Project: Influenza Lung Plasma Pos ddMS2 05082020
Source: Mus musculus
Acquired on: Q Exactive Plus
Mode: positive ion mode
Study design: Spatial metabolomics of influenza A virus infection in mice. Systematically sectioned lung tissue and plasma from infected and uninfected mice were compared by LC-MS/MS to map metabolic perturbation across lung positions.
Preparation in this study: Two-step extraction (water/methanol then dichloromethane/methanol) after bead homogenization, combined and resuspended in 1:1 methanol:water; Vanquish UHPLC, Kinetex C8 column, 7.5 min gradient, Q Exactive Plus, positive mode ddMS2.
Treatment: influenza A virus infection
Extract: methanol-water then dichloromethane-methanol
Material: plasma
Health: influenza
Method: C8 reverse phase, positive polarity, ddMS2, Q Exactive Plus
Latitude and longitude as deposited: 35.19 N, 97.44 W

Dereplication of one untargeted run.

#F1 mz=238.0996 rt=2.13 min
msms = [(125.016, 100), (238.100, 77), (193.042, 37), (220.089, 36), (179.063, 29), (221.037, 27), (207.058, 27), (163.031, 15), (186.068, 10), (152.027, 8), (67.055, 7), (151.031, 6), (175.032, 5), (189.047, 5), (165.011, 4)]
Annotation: Tentative: Ketamine (C13H16ClNO, [M+H]+), C1CCC(=O)C(NC)(c2ccccc2Cl)C1, or a close isomer.
Peaks: 238.100 C13H17ClNO+ (precursor) | 220.089 C13H15ClN+ (H2O lost) | 207.058 C12H12ClO+ (CH5N lost) | 189.047 C12H10Cl+ (CH7NO lost) | 179.063 C11H12Cl+ (C2H5NO lost) | 165.011 C9H6ClO+ (C4H11N lost) | 163.031 C10H8Cl+ (C3H9NO lost) | 152.027 C8H7ClN+ (C5H10O lost) | 151.031 C9H8Cl+ (C4H9NO lost) | 125.016 C7H6Cl+ | 67.055 C5H7+

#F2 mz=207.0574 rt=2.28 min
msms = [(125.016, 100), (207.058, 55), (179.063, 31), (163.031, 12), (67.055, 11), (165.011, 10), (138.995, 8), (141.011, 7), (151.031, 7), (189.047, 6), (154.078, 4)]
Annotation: Composition C12H12ClO+; not identified further.
Peaks: 207.058 C12H12ClO+ (precursor) | 189.047 C12H10Cl+ (H2O lost) | 179.063 C11H12Cl+ (CO lost) | 165.011 C9H6ClO+ (C3H6 lost) | 163.031 C10H8Cl+ (C2H4O lost) | 151.031 C9H8Cl+ (C3H4O lost) | 141.011 C7H6ClO+ (C5H6 lost) | 138.995 C7H4ClO+ (C5H8 lost) | 125.016 C7H6Cl+ (C5H6O lost) | 67.055 C5H7+
Possible structures (probability): 2-(2-chlorophenyl)-2-hydroxycyclohexan-1-one, O=C1CCCCC1(O)c1ccccc1Cl as [M+H-H2O]+ 0.22 | 2-(4-chlorophenyl)cyclohex-2-en-1-one, O=C1CCCC=C1c1ccc(Cl)cc1 as [M+H]+ 0.04 | 2-[(2-chlorophenyl)methylidene]cyclopentan-1-one, O=C1CCCC1=Cc1ccccc1Cl as [M+H]+ 0.04 | other 0.70

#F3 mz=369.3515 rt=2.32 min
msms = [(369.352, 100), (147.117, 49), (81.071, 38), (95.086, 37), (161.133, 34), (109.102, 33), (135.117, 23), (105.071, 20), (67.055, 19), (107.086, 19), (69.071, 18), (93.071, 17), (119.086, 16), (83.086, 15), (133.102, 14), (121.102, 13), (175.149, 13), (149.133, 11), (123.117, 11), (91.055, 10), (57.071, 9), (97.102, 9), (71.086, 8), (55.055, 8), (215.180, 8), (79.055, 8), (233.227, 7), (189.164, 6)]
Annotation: Composition C27H45+; not identified further. Likely class: Steroids and steroid derivatives.
Peaks: 369.352 C27H45+ (precursor) | 233.227 C17H29+ | 215.180 C16H23+ | 189.164 C14H21+ | 175.149 C13H19+ | 161.133 C12H17+ | 149.133 C11H17+ | 147.117 C11H15+ | 135.117 C10H15+ | 133.102 C10H13+ | 123.117 C9H15+ | 121.102 C9H13+ | 119.086 C9H11+ | 109.102 C8H13+ | 107.086 C8H11+ | 105.071 C8H9+ | 97.102 C7H13+ | 95.086 C7H11+ | 93.071 C7H9+ | 91.055 C7H7+ | 83.086 C6H11+ | 81.071 C6H9+ | 79.055 C6H7+ | 71.086 C5H11+ | 69.071 C5H9+ | 67.055 C5H7+ | 57.071 C4H9+ | 55.055 C4H7+

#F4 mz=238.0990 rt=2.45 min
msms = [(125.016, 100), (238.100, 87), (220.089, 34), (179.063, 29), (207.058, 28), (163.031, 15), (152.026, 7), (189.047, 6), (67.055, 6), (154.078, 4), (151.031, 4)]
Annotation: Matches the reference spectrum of Ketamine. Formula C13H16ClNO, ion [M+H]+, structure c1(Cl)ccccc1C1(NC)CCCCC1=O. A positional isomer or stereoisomer could give the same spectrum.
Peaks: 238.100 C13H17ClNO+ (precursor) | 220.089 C13H15ClN+ (H2O lost) | 207.058 C12H12ClO+ (CH5N lost) | 189.047 C12H10Cl+ (CH7NO lost) | 179.063 C11H12Cl+ (C2H5NO lost) | 163.031 C10H8Cl+ (C3H9NO lost) | 152.026 C8H7ClN+ (C5H10O lost) | 151.031 C9H8Cl+ (C4H9NO lost) | 125.016 C7H6Cl+ chlorobenzyl | 67.055 C5H7+

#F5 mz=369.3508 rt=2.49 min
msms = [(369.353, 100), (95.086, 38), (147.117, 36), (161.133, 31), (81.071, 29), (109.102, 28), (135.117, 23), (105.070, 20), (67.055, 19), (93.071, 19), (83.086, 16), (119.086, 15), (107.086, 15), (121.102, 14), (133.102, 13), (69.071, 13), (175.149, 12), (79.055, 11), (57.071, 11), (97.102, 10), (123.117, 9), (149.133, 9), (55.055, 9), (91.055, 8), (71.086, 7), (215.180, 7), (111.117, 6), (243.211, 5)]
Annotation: Composition C27H45+; not identified further.
Peaks: 369.353 C27H45+ (precursor) | 243.211 C18H27+ | 215.180 C16H23+ | 175.149 C13H19+ | 161.133 C12H17+ | 149.133 C11H17+ | 147.117 C11H15+ | 135.117 C10H15+ | 133.102 C10H13+ | 123.117 C9H15+ | 121.102 C9H13+ | 119.086 C9H11+ | 111.117 C8H15+ | 109.102 C8H13+ | 107.086 C8H11+ | 105.070 C8H9+ | 97.102 C7H13+ | 95.086 C7H11+ | 93.071 C7H9+ | 91.055 C7H7+ | 83.086 C6H11+ | 81.071 C6H9+ | 79.055 C6H7+ | 71.086 C5H11+ | 69.071 C5H9+ | 67.055 C5H7+ | 57.071 C4H9+ | 55.055 C4H7+
